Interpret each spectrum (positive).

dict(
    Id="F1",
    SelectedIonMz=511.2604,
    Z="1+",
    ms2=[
    (70.0649,10,"C4H8N+"),
    (120.0815,3),
    (130.0652,34,"C9H8N+"),
    (131.0679,4),
    (144.0434,3),
    (158.0586,2),
    (227.1177,91,"C14H15N2O+"),
    (228.1190,12),
    (229.1537,29,"C11H21N2O3+"),
    (230.1588,4),
    (255.1130,100,"C15H15N2O2+"),
    (256.1154,17),
    (283.1066,59,"C16H15N2O3+"),
    (284.1118,11),
    (285.1140,2),
    (295.1419,2),
    (380.1606,10,"C21H22N3O4+"),
    (381.1661,2)
]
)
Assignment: C27H35N4O6+; most likely C27H34N4O6 as [M+H]+. No structure assigned. Observed at 4.4 min.

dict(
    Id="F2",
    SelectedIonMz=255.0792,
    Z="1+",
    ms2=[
    (127.0533,9,"C10H7+"),
    (128.0497,9,"C9H6N+"),
    (140.0490,5,"C10H6N+"),
    (145.0622,3),
    (146.0586,3,"C9H8NO+"),
    (153.0582,5),
    (154.0646,44,"C11H8N+"),
    (155.0617,16),
    (179.0600,7,"C12H7N2+"),
    (180.0670,3),
    (181.0760,41,"C12H9N2+"),
    (182.0759,5),
    (209.0709,22,"C13H9N2O+"),
    (227.0814,100,"C13H11N2O2+"),
    (228.0848,18),
    (237.0655,14,"C14H9N2O2+"),
    (250.0974,3),
    (255.0764,25,"C14H11N2O3+ precursor")
]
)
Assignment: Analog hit: 11-Hydroxycanthin-6-one | O=c1cccc2c1c1cc[nH]c3ccc(=O)n2c31 | [M+H]+ | delta +18.0106 | +H2O. 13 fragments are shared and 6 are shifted. Ion formula C14H11N2O3+. Likely change: water added: a hydrated form, or a less dehydrated ion of the same compound. The link is tentative. Observed at 5.4 min.

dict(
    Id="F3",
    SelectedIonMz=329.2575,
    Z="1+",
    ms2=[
    (70.0643,12,"C4H8N+"),
    (72.0811,9,"C4H10N+"),
    (79.0204,8),
    (86.0971,13,"C5H12N+"),
    (112.0880,12),
    (115.0918,8),
    (116.0473,8),
    (117.0688,8,"C9H9+"),
    (120.0772,15,"C3H10N3O2+"),
    (131.0485,10,"C9H7O+"),
    (142.0666,8),
    (158.0935,23),
    (175.1171,11),
    (263.9121,8),
    (270.2076,14,"C15H28NO3+"),
    (296.1176,14),
    (312.2274,19,"C16H30N3O3+"),
    (329.2555,100,"C16H33N4O3+ precursor")
]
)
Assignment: C16H33N4O3+ fits the precursor and fragments; [M+H]+ of C16H32N4O3. Structure not assigned. Observed at 5.1 min.

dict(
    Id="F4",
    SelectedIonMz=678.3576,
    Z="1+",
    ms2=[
    (70.0662,8),
    (86.0964,20,"C5H12N+"),
    (116.0702,8,"C5H10NO2+"),
    (120.0830,6),
    (136.0731,5),
    (233.1275,43,"C13H17N2O2+"),
    (234.1326,8),
    (261.1219,32,"C14H17N2O3+"),
    (279.1327,7,"C14H19N2O4+"),
    (303.1717,11),
    (376.1858,100,"C19H26N3O5+"),
    (377.1887,24),
    (378.1900,7),
    (400.2199,8),
    (489.2715,9),
    (490.2721,4),
    (535.2911,7),
    (563.2841,19,"C31H39N4O6+")
]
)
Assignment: C36H48N5O8+; most likely C36H47N5O8 as [M+H]+. No structure assigned. Observed at 4.6 min.

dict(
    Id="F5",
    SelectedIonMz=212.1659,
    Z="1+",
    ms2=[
    (69.0698,18,"C5H9+"),
    (70.0650,100,"C4H8N+"),
    (71.0678,19),
    (79.0535,22,"C6H7+"),
    (86.0972,37,"C5H12N+"),
    (90.9029,17),
    (98.0593,66,"C5H8NO+"),
    (108.0454,13),
    (114.0908,28,"C6H12NO+"),
    (115.0929,11),
    (135.1161,29,"C10H15+"),
    (138.1273,32,"C9H16N+"),
    (140.0502,19),
    (154.0746,20),
    (168.0824,12),
    (183.1483,42),
    (185.0725,15),
    (186.0755,14)
]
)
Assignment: The ion is C12H22NO2+. Observed at 4.7 min.

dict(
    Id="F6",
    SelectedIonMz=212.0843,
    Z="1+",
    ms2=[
    (70.0651,23),
    (86.0961,21),
    (91.0538,6,"C7H7+"),
    (93.0702,9),
    (95.0850,10),
    (98.0599,10),
    (113.0386,12,"C9H5+"),
    (114.0332,6),
    (121.0994,7),
    (140.0488,100,"C10H6N+"),
    (141.0520,13),
    (154.0716,9),
    (166.0521,10),
    (167.0591,52,"C11H7N2+"),
    (168.0626,10),
    (183.1478,18),
    (185.0706,88,"C11H9N2O+"),
    (186.0736,23)
]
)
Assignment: C12H10N3O+; most likely C12H9N3O as [M+H]+. No structure assigned. Observed at 5.4 min.
Ranked candidates for C12H9N3O [M+H]+: 9H-Pyrido[3,4-b]indole-1-carboxamide, NC(=O)c1nccc2c1[nH]c1ccccc12 32% | 9H-pyrido[3,4-b]indole-3-carboxamide, NC(=O)c1cc2c(cn1)[nH]c1ccccc12 11% | 1H-indeno[1,2-b]pyrazine-2-carboxamide, NC(=O)c1cnc2c3ccccc3cc-2[nH]1 5% | other 52%

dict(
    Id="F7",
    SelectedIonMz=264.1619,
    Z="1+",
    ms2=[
    (93.0681,6),
    (94.0646,10,"C6H8N+"),
    (95.0489,5,"C6H7O+"),
    (99.0810,5,"C6H11O+"),
    (103.0537,16,"C8H7+"),
    (105.0446,11),
    (105.0701,7,"C8H9+"),
    (107.0549,5),
    (120.0802,100,"C8H10N+"),
    (121.0806,9),
    (122.0850,5),
    (139.0729,10),
    (148.0395,5,"C8H6NO2+"),
    (149.0583,5,"C9H9O2+"),
    (166.0851,38,"C9H12NO2+"),
    (204.1397,4),
    (232.1326,16,"C14H18NO2+"),
    (247.1440,5)
]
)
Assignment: C15H22NO3+; most likely C15H21NO3 as [M+H]+. No structure assigned. Observed at 5.4 min.
Ranked candidates for C15H21NO3 [M+H]+: Phe-C6:0, CCCCCC(=O)NC(Cc1ccccc1)C(=O)O 29% | 2-(4-methylpentanoylamino)-3-phenylpropanoic acid, CC(C)CCC(=O)NC(Cc1ccccc1)C(=O)O 4% | other 67%

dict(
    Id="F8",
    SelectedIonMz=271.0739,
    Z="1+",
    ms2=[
    (95.0848,6),
    (115.0545,9,"C9H7+"),
    (127.0411,6),
    (128.0485,18,"C9H6N+"),
    (140.0490,66,"C10H6N+"),
    (141.0528,10),
    (144.0428,8),
    (155.0598,14,"C10H7N2+"),
    (167.0588,50),
    (169.0772,15),
    (185.0697,16,"C11H9N2O+"),
    (195.0567,9),
    (224.0866,8),
    (225.0660,24,"C13H9N2O2+"),
    (243.0757,100,"C13H11N2O3+"),
    (244.0792,18),
    (253.0639,9),
    (271.0703,49,"C14H11N2O4+ precursor")
]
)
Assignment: C14H11N2O4+; most likely C14H10N2O4 as [M+H]+. No structure assigned. Observed at 5.0 min.

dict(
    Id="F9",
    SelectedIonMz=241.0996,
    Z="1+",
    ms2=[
    (100.0735,7),
    (115.0555,17),
    (140.0496,100,"C10H6N+"),
    (141.0514,23),
    (142.0654,7,"C10H8N+"),
    (167.0596,78,"C11H7N2+"),
    (168.0665,10),
    (169.0749,20,"C11H9N2+"),
    (185.0711,64,"C11H9N2O+"),
    (192.0676,7),
    (193.0758,22,"C13H9N2+"),
    (206.0867,7),
    (211.0858,81,"C13H11N2O+"),
    (212.0904,9),
    (213.0661,27,"C12H9N2O2+"),
    (223.0860,35,"C14H11N2O+"),
    (224.0906,12),
    (241.0975,40,"C14H13N2O2+ precursor")
]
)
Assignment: The ion is C14H13N2O2+. May be an in-source fragment. Observed at 4.9 min.

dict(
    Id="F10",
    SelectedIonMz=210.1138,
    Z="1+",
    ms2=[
    (70.0647,100,"C4H8N+"),
    (80.0508,33),
    (86.0966,14,"C5H12N+"),
    (91.0535,14,"C7H7+"),
    (94.0643,16,"C6H8N+"),
    (97.0658,13),
    (98.0603,76,"C5H8NO+"),
    (108.0450,26,"C6H6NO+"),
    (114.0900,29,"C6H12NO+"),
    (138.1271,39,"C9H16N+"),
    (146.0950,15),
    (154.0732,16),
    (155.1525,20),
    (164.1057,21,"C10H14NO+"),
    (166.1208,13),
    (182.1176,17,"C10H16NO2+"),
    (183.1490,45),
    (194.1178,13)
]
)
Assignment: The ion is C11H16NO3+. Observed at 4.7 min.
Ranked candidates for C11H15NO3 [M+H]+: 2-(2-formylpyrrol-1-yl)-4-methylpentanoic acid, CC(C)CC(C(=O)O)n1cccc1C=O 7% | C#CCCCC(=O)N1CCCC1C(=O)O (in silico) 4% | other 89%

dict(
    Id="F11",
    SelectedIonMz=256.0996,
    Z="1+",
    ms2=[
    (115.0522,67),
    (141.0674,19),
    (153.0697,27,"C12H9+"),
    (165.0690,32,"C13H9+"),
    (166.0705,18),
    (167.0735,55,"C12H9N+•"),
    (168.0772,25),
    (170.0945,28),
    (180.0808,51,"C13H10N+"),
    (182.0957,78,"C13H12N+"),
    (196.0765,31,"C13H10NO+"),
    (197.1273,35),
    (210.0920,51,"C14H12NO+"),
    (211.0956,16),
    (212.1052,71,"C14H14NO+"),
    (216.1033,30),
    (228.1021,100,"C14H14NO2+"),
    (229.1010,29)
]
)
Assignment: C15H14NO3+; most likely C15H13NO3 as [M+H]+. No structure assigned. Observed at 5.1 min.
Ranked candidates for C15H13NO3 [M+H]+: O=Cc1ccc2n1C(Cc1ccccc1)C(=O)OC2 28% | pranoprofen, CC(C(=O)O)c1ccc2c(c1)Cc1cccnc1O2 4% | other 68%

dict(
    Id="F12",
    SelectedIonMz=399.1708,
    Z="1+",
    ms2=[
    (86.0942,7),
    (144.0436,6,"C9H6NO+"),
    (167.0591,53,"C11H7N2+"),
    (181.0764,6,"C12H9N2+"),
    (185.0710,56,"C11H9N2O+"),
    (186.0748,7),
    (192.0285,13,"C9H6NO4+"),
    (195.1034,4),
    (206.1331,5),
    (213.0632,13,"C9H11NO5+•"),
    (221.1095,4),
    (248.1196,12,"C18H16O+•"),
    (266.1277,100,"C16H16N3O+"),
    (267.1313,19),
    (294.1237,29,"C17H16N3O2+"),
    (295.1248,6),
    (382.1999,11),
    (385.1989,6)
]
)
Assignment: C20H23N4O5+; most likely C20H22N4O5 as [M+H]+. No structure assigned. Observed at 5.5 min.
Ranked candidates for C20H22N4O5 [M+H]+: CC(C)C(NC(=O)c1cc2c(cn1)[nH]c1ccccc12)C(=O)NC(CO)C(=O)O (in silico) 20% | other 80%

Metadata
MS platform: Xevo G2 Q-Tof
Run type: medium control
Title: Stachybotrys at
Tags: spirolactans
